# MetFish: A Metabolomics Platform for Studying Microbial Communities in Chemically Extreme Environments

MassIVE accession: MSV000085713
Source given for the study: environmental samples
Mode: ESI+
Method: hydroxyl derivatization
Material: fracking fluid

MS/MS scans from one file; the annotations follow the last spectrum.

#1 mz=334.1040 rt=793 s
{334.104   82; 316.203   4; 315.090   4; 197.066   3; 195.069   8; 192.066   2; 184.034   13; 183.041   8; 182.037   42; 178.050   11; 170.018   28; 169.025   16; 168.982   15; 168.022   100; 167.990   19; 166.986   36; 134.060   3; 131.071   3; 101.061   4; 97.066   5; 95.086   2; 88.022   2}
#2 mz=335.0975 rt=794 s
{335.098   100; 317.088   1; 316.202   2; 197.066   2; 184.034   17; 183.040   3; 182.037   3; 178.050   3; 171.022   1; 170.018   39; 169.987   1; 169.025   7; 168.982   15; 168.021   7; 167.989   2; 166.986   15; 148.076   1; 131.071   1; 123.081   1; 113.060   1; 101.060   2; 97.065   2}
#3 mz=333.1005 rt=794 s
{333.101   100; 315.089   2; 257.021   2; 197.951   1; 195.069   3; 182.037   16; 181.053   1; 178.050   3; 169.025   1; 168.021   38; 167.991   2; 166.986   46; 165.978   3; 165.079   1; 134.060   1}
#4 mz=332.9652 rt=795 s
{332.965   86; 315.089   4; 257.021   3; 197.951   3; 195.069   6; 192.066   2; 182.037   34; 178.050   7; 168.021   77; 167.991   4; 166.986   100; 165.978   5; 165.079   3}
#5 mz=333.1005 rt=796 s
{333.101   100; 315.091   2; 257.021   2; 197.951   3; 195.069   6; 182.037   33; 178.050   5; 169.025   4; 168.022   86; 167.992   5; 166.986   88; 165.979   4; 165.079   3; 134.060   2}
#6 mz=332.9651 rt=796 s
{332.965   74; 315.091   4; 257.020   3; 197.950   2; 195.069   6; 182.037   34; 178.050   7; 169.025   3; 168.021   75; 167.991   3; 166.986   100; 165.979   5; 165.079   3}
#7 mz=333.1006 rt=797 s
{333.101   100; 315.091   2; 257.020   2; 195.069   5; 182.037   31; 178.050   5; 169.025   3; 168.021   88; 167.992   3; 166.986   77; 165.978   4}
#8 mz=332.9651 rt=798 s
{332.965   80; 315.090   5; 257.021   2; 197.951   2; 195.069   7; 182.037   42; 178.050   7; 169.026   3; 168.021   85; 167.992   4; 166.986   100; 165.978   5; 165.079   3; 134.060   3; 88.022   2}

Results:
1 (334.1040): C15H16N3O6+ fits the precursor and fragments; [M+H]+ of C15H15N3O6. Structure not assigned.
Peak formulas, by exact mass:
  334.104 C15H16N3O6+ precursor
  178.050 C9H8NO3+
  97.066 C6H9O+
2 (335.0975): No annotation.
3 (333.1005): Unknown.
4 (332.9652): Not annotated.
5 (333.1005): No confident match or formula.
6 (332.9651): No annotation.
7 (333.1006): Not annotated.
8 (332.9651): Unassigned.
